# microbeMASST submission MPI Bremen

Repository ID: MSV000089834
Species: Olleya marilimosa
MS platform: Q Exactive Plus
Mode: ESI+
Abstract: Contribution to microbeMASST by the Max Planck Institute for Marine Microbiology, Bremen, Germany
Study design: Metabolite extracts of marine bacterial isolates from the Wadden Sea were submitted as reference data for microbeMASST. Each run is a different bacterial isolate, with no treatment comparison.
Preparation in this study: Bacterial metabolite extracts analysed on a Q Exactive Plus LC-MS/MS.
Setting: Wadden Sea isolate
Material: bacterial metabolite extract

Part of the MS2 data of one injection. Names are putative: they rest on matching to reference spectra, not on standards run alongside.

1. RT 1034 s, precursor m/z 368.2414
strong (>30%): 56.0501 [C3H6N+] 186.0754 [C8H12NO4+]
medium (5-30%): 67.8946 98.9840 140.0698 [C7H10NO2+] 267.1942 [C16H27O3+] 279.1947 [C17H27O3+ (loss of C3H7NO2)] 322.2362 [C19H32NO3+ (loss of CH2O2)] 351.2147 [C20H31O5+ (loss of NH3)]
weak (<5%): 368.2437 [C20H34NO5+ precursor]
Result: Ion formula C20H34NO5+; adduct and structure open. Likely class: Carboxylic acids and derivatives.

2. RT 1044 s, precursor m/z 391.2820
strong (>30%): 149.0227 [C8H5O3+] 309.2557 [C23H33+ (loss of CH6O4)] 355.2608 [C24H35O2+ (loss of 2 H2O)]
medium (5-30%): 57.0704 71.0859 145.1004 [C11H13+] 213.1629 [C16H21+] 215.1791 [C16H23+] 319.2400 [C24H31+ (loss of H8O4)] 337.2519 [C24H33O+ (loss of 3 H2O)]
Result: Tentative: 12-Ketolithocholic acid (C24H38O4, [M+H]+), CC(CCC(=O)O)C1CCC2C3CCC4CC(O)CCC4(C)C3CC(=O)C12C, or a close isomer. Compound class: Lipids and lipid-like molecules / Steroids and steroid derivatives.

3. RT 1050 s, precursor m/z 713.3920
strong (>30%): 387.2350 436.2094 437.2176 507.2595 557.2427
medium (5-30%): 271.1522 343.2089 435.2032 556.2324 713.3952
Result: Unknown.

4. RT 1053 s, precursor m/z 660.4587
strong (>30%): 184.0732 [C5H15NO4P+] 519.4392 [C33H59O4+]
medium (5-30%): 67.0547 [C5H7+] 71.0860 [C5H11+] 77.0060 81.0703 [C6H9+] 95.0858 [C7H11+] 109.1010 [C8H13+] 121.1008 [C9H13+] 123.1171 [C9H15+]
Result: Ion formula C35H67NO8P+; adduct and structure open. Likely class: Glycerophospholipids.

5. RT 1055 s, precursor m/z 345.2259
strong (>30%): 101.0600 [C5H9O2+] 111.0442 [C6H7O2+] 129.0545 [C6H9O3+] 163.1481 [C12H19+] 181.1590 [C12H21O+]
medium (5-30%): 55.0550 [C4H7+] 67.9001 83.0496 [C5H7O+] 147.0655 [C6H11O4+] 199.1686 [C12H23O2+]
Result: C18H33O6+; most likely C18H32O6 as [M+H]+. No structure assigned. Likely class: Fatty Acyls.
Structure candidates for C18H32O6 [M+H]+, most likely first: O=C(O)CCCCCCCCCCCOC(=O)CCCCC(=O)O (in silico), p=12% | CCCCCCCCCC(CC(=O)O)OC(=O)CCCCC(=O)O (in silico), p=3% | not listed, p=85%

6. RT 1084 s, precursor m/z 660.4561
strong (>30%): 184.0725 [C5H15NO4P+] 519.4398 [C33H59O4+]
medium (5-30%): 69.0703 [C5H9+] 71.0859 [C5H11+] 81.0700 [C6H9+] 83.0857 [C6H11+] 95.0856 [C7H11+] 109.1011 [C8H13+] 121.1010 [C9H13+] 135.1164 [C10H15+]
Result: Ion formula C35H67NO8P+; adduct and structure open. Likely class: Glycerophospholipids.

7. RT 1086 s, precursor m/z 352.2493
strong (>30%): 124.0060 [C2H6NO3S+] 334.2396 [C17H36NO3S+ (loss of H2O)]
medium (5-30%): 81.0702 [C6H9+] 95.0855 [C7H11+] 109.1009 [C8H13+] 252.2679 [C17H34N+ (loss of H4O4S)] 352.2505 [C17H38NO4S+ precursor]
weak (<5%): 66.8901 69.0703 83.0856 [C6H11+]
Result: C17H38NO4S+; most likely C17H37NO4S as [M+H]+. No structure assigned. Likely class: Organic sulfonic acids and derivatives.
Structure candidates for C17H37NO4S [M+H]+, most likely first: Capnine, CC(C)CCCCCCCCCCCC(O)C(N)CS(=O)(=O)O, p=30% | CCCCCCCCCCCCCCC(O)C(N)CS(=O)(=O)O (in silico), p=8% | not listed, p=62%

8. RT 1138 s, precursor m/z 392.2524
strong (>30%): 57.0704 [C4H9+] 308.1956 [C16H26N3O3+ (loss of C5H8O)] 374.2416 [C21H32N3O3+ (loss of H2O)]
medium (5-30%): 149.0228 [C8H5O3+] 207.1121 [C11H15N2O2+] 224.1388 [C11H18N3O2+] 392.2517 [C21H34N3O4+ precursor]
weak (<5%): 67.9038 291.1697
Result: Tentative composition C21H34N3O4+.
